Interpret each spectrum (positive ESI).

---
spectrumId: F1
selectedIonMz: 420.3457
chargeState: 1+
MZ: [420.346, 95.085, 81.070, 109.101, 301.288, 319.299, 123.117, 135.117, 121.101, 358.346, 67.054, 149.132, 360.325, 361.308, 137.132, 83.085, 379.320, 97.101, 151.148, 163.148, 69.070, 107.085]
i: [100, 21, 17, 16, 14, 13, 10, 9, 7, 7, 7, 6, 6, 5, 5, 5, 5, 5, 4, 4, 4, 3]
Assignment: Ion formula C26H46NO3+; adduct and structure open. (p = 0.95). It comes off at 9.1 min.
Fragment ions: m/z 67.054 C5H7+; m/z 69.070 C5H9+; m/z 81.070 C6H9+; m/z 83.085 C6H11+; m/z 95.085 C7H11+; m/z 97.101 C7H13+; m/z 107.085 C8H11+; m/z 109.101 C8H13+; m/z 121.101 C9H13+; m/z 123.117 C9H15+; m/z 135.117 C10H15+; m/z 137.132 C10H17+; m/z 149.132 C11H17+; m/z 151.148 C11H19+; m/z 163.148 C12H19+; m/z 301.288 C22H37+; m/z 319.299 C22H39O+; m/z 358.346 C25H44N+ loss of CH2O3; m/z 360.325 C24H42NO+ loss of C2H4O2; m/z 379.320 C24H43O3+ loss of C2H3N; m/z 420.346 precursor

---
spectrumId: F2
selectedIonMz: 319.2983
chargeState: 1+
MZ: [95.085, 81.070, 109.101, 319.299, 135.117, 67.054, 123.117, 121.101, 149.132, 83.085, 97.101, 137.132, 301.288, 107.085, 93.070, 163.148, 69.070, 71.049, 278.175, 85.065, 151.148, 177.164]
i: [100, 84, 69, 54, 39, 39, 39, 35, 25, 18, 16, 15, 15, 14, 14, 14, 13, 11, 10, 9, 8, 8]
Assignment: Ion formula C22H39O+; adduct and structure open. (p = 1.00). It comes off at 9.1 min.
Fragment ions: m/z 67.054 C5H7+; m/z 69.070 C5H9+; m/z 71.049 C4H7O+; m/z 81.070 C6H9+; m/z 83.085 C6H11+; m/z 85.065 C5H9O+; m/z 93.070 C7H9+; m/z 95.085 C7H11+; m/z 97.101 C7H13+; m/z 107.085 C8H11+; m/z 109.101 C8H13+; m/z 121.101 C9H13+; m/z 123.117 C9H15+; m/z 135.117 C10H15+; m/z 137.132 C10H17+; m/z 149.132 C11H17+; m/z 151.148 C11H19+; m/z 163.148 C12H19+; m/z 177.164 C13H21+; m/z 301.288 C22H37+ loss of H2O; m/z 319.299 precursor

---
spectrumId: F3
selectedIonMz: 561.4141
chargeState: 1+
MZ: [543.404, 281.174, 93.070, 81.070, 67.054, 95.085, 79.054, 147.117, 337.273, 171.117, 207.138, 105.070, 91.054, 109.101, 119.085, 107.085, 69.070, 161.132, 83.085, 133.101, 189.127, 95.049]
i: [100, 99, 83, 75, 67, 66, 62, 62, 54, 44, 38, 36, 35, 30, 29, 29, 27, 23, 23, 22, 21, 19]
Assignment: Ion formula C34H57O6+; adduct and structure open. (p = 0.98). It comes off at 9.2 min.
Fragment ions: m/z 67.054 C5H7+; m/z 69.070 C5H9+; m/z 79.054 C6H7+; m/z 81.070 C6H9+; m/z 83.085 C6H11+; m/z 91.054 C7H7+; m/z 93.070 C7H9+; m/z 95.049 C6H7O+; m/z 95.085 C7H11+; m/z 105.070 C8H9+; m/z 107.085 C8H11+; m/z 109.101 C8H13+; m/z 119.085 C9H11+; m/z 133.101 C10H13+; m/z 147.117 C11H15+; m/z 161.132 C12H17+; m/z 171.117 C13H15+; m/z 189.127 C13H17O+; m/z 207.138 C13H19O2+; m/z 281.174 C16H25O4+; m/z 337.273 C21H37O3+; m/z 543.404 C34H55O5+ loss of H2O

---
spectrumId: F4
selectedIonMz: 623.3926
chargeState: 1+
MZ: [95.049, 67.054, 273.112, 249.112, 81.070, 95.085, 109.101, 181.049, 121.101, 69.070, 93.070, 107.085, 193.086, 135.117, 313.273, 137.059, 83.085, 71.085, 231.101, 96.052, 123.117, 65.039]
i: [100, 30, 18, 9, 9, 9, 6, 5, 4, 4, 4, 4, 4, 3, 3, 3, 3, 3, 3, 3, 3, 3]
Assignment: Ion formula probably C38H55O7+. (p = 0.77). It comes off at 9.2 min.
Fragment ions: m/z 67.054 C5H7+; m/z 69.070 C5H9+; m/z 81.070 C6H9+; m/z 93.070 C7H9+; m/z 95.049 C6H7O+; m/z 95.085 C7H11+; m/z 109.101 C8H13+; m/z 121.101 C9H13+; m/z 181.049 C9H9O4+; m/z 249.112 C14H17O4+; m/z 273.112 C16H17O4+

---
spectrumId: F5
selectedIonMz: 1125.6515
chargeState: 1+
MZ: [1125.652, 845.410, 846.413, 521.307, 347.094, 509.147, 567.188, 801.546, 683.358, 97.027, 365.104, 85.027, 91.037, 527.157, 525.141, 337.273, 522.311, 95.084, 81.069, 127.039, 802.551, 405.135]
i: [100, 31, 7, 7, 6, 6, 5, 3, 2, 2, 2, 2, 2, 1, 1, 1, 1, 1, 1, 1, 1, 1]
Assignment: No confident match or formula. It comes off at 9.3 min.

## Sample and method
Study organism: Alternaria
MS platform: Q Exactive
Material: fungal culture extract
Time: 3 weeks
Extract: ethyl acetate
Method: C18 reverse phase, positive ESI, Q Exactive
Data set: Chemical and Genetic Fungal Diversity
